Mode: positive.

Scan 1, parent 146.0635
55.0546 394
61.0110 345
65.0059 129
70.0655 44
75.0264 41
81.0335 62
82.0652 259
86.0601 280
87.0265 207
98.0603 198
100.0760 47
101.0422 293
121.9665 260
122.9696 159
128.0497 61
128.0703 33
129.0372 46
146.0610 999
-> Unassigned. It comes off at 2.1 min. CE 30.

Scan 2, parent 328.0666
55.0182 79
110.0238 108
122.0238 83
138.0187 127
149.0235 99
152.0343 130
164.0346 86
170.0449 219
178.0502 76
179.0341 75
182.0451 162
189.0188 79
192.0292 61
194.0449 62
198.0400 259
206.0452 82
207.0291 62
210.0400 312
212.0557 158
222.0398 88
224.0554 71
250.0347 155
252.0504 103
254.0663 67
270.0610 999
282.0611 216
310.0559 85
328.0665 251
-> Ion formula C13H14NO9+; adduct and structure open. Estimated probability 0.98. It comes off at 2.4 min. CE 30.
Peaks: 55.0182 C3H3O+ | 110.0238 C5H4NO2+ | 122.0238 C6H4NO2+ | 138.0187 C6H4NO3+ | 149.0235 C8H5O3+ | 152.0343 C7H6NO3+ | 164.0346 C8H6NO3+ | 170.0449 C7H8NO4+ | 178.0502 C9H8NO3+ | 179.0341 C9H7O4+ | 182.0451 C8H8NO4+ | 192.0292 C9H6NO4+ | 194.0449 C9H8NO4+ | 198.0400 C8H8NO5+ | 206.0452 C10H8NO4+ | 207.0291 C10H7O5+ | 210.0400 C9H8NO5+ | 212.0557 C9H10NO5+ | 222.0398 C10H8NO5+ | 224.0554 C10H10NO5+ | 250.0347 C11H8NO6+ | 252.0504 C11H10NO6+ | 254.0663 C11H12NO6+ | 270.0610 C11H12NO7+ | 282.0611 C12H12NO7+ | 310.0559 C13H12NO8+ | 328.0665 C13H14NO9+ (precursor)

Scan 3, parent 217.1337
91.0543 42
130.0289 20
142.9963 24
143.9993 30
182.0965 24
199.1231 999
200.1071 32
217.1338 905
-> Likely formula C13H16N2O ([M+H]+, ion C13H17N2O+). Estimated probability 0.75. It comes off at 2.7 min. CE 30.
Peaks: 91.0543 C7H7+ | 199.1231 C13H15N2+ | 217.1338 C13H17N2O+ (precursor)

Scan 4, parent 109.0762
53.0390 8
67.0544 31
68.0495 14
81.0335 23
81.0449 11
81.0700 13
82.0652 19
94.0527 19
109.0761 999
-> Ion formula C6H9N2+; adduct and structure open. Estimated probability 1.00. It comes off at 2.8 min. CE 30.
Peaks: 53.0390 C4H5+ | 67.0544 C5H7+ | 68.0495 C4H6N+ | 81.0449 C4H5N2+ | 82.0652 C5H8N+ | 94.0527 C5H6N2+• | 109.0761 C6H9N2+ (precursor)

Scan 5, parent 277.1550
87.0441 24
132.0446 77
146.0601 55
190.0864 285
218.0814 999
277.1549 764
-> Likely formula C15H21N2O3 ([M]+, ion C15H21N2O3+). Estimated probability 0.70. It comes off at 2.8 min. CE 30.
Structure candidates for C15H21N2O3 [M]+, most likely first: C[N+](C)(C)CCOC(=O)CC1C(=O)Nc2ccccc21 (in silico) (0.13) | none of these (0.87)
Peaks: 132.0446 C8H6NO+ | 146.0601 C9H8NO+ | 190.0864 C11H12NO2+ | 218.0814 C12H12NO3+ | 277.1549 C15H21N2O3+ (precursor)

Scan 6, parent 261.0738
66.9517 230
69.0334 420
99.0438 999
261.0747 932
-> Likely formula C9H18O6 ([M+K]+, ion C9H18KO6+). Likely class: Organooxygen compounds. Another ion of the same compound would help confirm this. Estimated probability 0.93. It comes off at 3.2 min. CE 30.
Peaks: 69.0334 C4H5O+ | 99.0438 C5H7O2+ | 261.0747 C9H18KO6+ (precursor)

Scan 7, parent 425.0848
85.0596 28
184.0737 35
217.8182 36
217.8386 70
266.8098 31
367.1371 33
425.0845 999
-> No confident match or formula. It comes off at 3.3 min. CE 30.

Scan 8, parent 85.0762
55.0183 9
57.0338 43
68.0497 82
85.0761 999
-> Likely formula C4H8N2 ([M+H]+, ion C4H9N2+). Estimated probability 0.98. It comes off at 3.3 min. CE 30.
Peaks: 68.0497 C4H6N+ | 85.0761 C4H9N2+ (precursor)

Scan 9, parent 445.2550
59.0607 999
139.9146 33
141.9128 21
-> Ion formula C21H37N2O8+; adduct and structure open. Another ion of the same compound would help confirm this. Estimated probability 0.92. It comes off at 3.5 min. CE 30.
Peaks: 59.0607 C2H7N2+

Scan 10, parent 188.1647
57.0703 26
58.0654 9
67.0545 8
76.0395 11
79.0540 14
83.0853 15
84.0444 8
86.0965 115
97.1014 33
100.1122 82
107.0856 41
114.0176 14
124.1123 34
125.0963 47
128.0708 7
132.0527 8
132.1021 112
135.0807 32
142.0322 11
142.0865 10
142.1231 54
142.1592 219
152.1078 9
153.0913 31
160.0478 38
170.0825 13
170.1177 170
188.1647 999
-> Likely formula C10H21NO2 ([M+H]+, ion C10H22NO2+). Likely class: Carboxylic acids and derivatives. Estimated probability 0.92. It comes off at 3.6 min. CE 30.
Structure candidates for C10H21NO2 [M+H]+, most likely first: 2-(dibutylamino)acetic acid, CCCCN(CCCC)CC(=O)O (0.36) | none of these (0.64)
Peaks: 57.0703 C4H9+ | 58.0654 C3H8N+ | 76.0395 C2H6NO2+ | 79.0540 C6H7+ | 83.0853 C6H11+ | 86.0965 C5H12N+ | 97.1014 C7H13+ | 100.1122 C6H14N+ | 107.0856 C8H11+ | 124.1123 C8H14N+ | 125.0963 C8H13O+ | 132.1021 C6H14NO2+ | 142.1231 C8H16NO+ | 142.1592 C9H20N+ | 188.1647 C10H22NO2+ (precursor)

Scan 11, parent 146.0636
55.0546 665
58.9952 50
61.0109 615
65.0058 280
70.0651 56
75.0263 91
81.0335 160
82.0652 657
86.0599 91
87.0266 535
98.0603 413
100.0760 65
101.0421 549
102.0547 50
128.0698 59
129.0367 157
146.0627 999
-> Unassigned. It comes off at 3.7 min. CE 30.

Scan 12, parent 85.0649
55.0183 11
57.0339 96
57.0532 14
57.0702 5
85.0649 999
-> Ion formula C5H9O+; adduct and structure open. May be an in-source fragment. Estimated probability 1.00. It comes off at 3.9 min. CE 30.
Peaks: 55.0183 C3H3O+ | 57.0339 C3H5O+ | 57.0702 C4H9+ | 85.0649 C5H9O+ (precursor)

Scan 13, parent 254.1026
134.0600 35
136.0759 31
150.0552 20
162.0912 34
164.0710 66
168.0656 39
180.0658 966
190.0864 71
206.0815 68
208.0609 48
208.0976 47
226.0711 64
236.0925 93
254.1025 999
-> Likely formula C12H15NO5 ([M+H]+, ion C12H16NO5+). Estimated probability 0.75. It comes off at 3.9 min. CE 30.
Peaks: 164.0710 C9H10NO2+ | 168.0656 C8H10NO3+ | 180.0658 C9H10NO3+ | 190.0864 C11H12NO2+ | 206.0815 C11H12NO3+ | 208.0609 C10H10NO4+ | 208.0976 C11H14NO3+ | 226.0711 C10H12NO5+ | 236.0925 C12H14NO4+ | 254.1025 C12H16NO5+ (precursor)

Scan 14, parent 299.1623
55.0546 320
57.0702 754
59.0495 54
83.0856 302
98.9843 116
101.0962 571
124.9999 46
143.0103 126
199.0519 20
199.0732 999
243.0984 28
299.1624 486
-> [M+H]+ of Bis(2-butoxyethyl) hydrogen phosphate (C12H27O6P); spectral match. CCCCOCCOP(=O)(O)OCCOCCCC. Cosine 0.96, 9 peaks. It comes off at 3.9 min. CE 30.
Peaks: 55.0546 C4H7+ | 57.0702 C4H9+ (*CCCC) | 59.0495 C3H7O+ | 83.0856 C6H11+ | 98.9843 H4O4P+ | 101.0962 C6H13O+ (*CCOCCCC) | 143.0103 C2H8O5P+ | 199.0732 C6H16O5P+ (*OP(=O)(O)OCCOCCCC) | 299.1624 C12H28O6P+ (precursor)

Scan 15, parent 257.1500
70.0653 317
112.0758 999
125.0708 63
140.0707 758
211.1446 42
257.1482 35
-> Ion formula C12H21N2O4+; adduct and structure open. Likely class: Carboxylic acids and derivatives. Estimated probability 1.00. It comes off at 3.9 min. CE 30.
Peaks: 70.0653 C4H8N+ | 112.0758 C6H10NO+ | 125.0708 C6H9N2O+ | 140.0707 C7H10NO2+ | 211.1446 C11H19N2O2+ | 257.1482 C12H21N2O4+ (precursor)

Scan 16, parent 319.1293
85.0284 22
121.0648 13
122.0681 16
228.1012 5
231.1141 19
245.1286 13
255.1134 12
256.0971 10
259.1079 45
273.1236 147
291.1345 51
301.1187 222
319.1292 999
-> Likely formula C16H18N2O5 ([M+H]+, ion C16H19N2O5+). Estimated probability 0.76. It comes off at 4.3 min. CE 30.
Peaks: 85.0284 C4H5O2+ | 121.0648 C8H9O+ | 245.1286 C14H17N2O2+ | 255.1134 C15H15N2O2+ | 256.0971 C15H14NO3+ | 259.1079 C14H15N2O3+ | 273.1236 C15H17N2O3+ | 291.1345 C15H19N2O4+ | 301.1187 C16H17N2O4+ | 319.1292 C16H19N2O5+ (precursor)

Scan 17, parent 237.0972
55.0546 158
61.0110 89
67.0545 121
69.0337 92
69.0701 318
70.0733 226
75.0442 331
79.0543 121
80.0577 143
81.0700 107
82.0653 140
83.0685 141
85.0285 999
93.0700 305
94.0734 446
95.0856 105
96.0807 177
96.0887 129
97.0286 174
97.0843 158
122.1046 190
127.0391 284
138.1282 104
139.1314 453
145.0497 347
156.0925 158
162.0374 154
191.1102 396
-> Ion formula C9H17O7+; adduct and structure open. Another ion of the same compound would help confirm this. Estimated probability 0.95. It comes off at 4.7 min. CE 30.
Peaks: 55.0546 C4H7+ | 67.0545 C5H7+ | 69.0337 C4H5O+ | 69.0701 C5H9+ | 75.0442 C3H7O2+ | 79.0543 C6H7+ | 81.0700 C6H9+ | 85.0285 C4H5O2+ | 93.0700 C7H9+ | 95.0856 C7H11+ | 97.0286 C5H5O2+ | 127.0391 C6H7O3+ | 145.0497 C6H9O4+

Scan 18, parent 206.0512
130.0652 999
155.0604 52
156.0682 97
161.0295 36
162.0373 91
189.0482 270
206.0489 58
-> Unassigned. It comes off at 5.2 min. CE 30.

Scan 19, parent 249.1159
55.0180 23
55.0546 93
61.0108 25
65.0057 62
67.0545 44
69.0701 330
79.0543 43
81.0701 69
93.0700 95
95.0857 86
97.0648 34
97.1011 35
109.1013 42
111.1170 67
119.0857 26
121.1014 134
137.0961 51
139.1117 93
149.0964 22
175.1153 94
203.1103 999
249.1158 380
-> Likely formula C11H20O4S ([M+H]+, ion C11H21O4S+). Estimated probability 0.89. It comes off at 5.2 min. CE 30.
Peaks: 55.0546 C4H7+ | 65.0057 CH5OS+ | 67.0545 C5H7+ | 69.0701 C5H9+ | 79.0543 C6H7+ | 81.0701 C6H9+ | 93.0700 C7H9+ | 95.0857 C7H11+ | 109.1013 C8H13+ | 111.1170 C8H15+ | 121.1014 C9H13+ | 137.0961 C9H13O+ | 139.1117 C9H15O+ | 175.1153 C9H19OS+ | 203.1103 C10H19O2S+ | 249.1158 C11H21O4S+ (precursor)

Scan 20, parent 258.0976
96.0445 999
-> Ion formula C11H16NO6+; adduct and structure open. Estimated probability 0.93. It comes off at 5.4 min. CE 30.
Peaks: 96.0445 C5H6NO+

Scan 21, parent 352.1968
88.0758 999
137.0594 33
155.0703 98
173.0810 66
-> Ion formula C15H30NO8+; adduct and structure open. Estimated probability 0.96. It comes off at 5.5 min. CE 30.
Peaks: 88.0758 C4H10NO+ | 155.0703 C8H11O3+ | 173.0810 C8H13O4+

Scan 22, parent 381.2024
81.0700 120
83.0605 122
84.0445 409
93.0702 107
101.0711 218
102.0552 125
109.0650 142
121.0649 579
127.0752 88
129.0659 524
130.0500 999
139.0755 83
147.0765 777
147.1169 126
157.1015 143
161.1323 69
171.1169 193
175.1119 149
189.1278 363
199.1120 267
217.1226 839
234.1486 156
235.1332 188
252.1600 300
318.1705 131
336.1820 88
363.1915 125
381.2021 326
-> Likely formula C19H28N2O6 ([M+H]+, ion C19H29N2O6+). Likely class: Carboxylic acids and derivatives. Estimated probability 0.76. It comes off at 5.9 min. CE 30.
Peaks: 81.0700 C6H9+ | 83.0605 C4H7N2+ | 84.0445 C4H6NO+ | 93.0702 C7H9+ | 101.0711 C4H9N2O+ | 102.0552 C4H8NO2+ | 109.0650 C7H9O+ | 121.0649 C8H9O+ | 127.0752 C7H11O2+ | 129.0659 C5H9N2O2+ | 130.0500 C5H8NO3+ | 139.0755 C8H11O2+ | 147.0765 C5H11N2O3+ | 147.1169 C11H15+ | 157.1015 C12H13+ | 161.1323 C12H17+ | 171.1169 C13H15+ | 175.1119 C12H15O+ | 189.1278 C13H17O+ | 199.1120 C14H15O+ | 217.1226 C14H17O2+ | 234.1486 C14H20NO2+ | 235.1332 C14H19O3+ | 252.1600 C14H22NO3+ | 318.1705 C18H24NO4+ | 363.1915 C19H27N2O5+ | 381.2021 C19H29N2O6+ (precursor)

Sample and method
Species: Arabidopsis thaliana
MS platform: Thermo Q Exactive HF hybrid Orbitrap
Method: HILIC amide, positive mode
Material: plant tissue
Study: Arabidopsis Nit1 knockout metabolomics
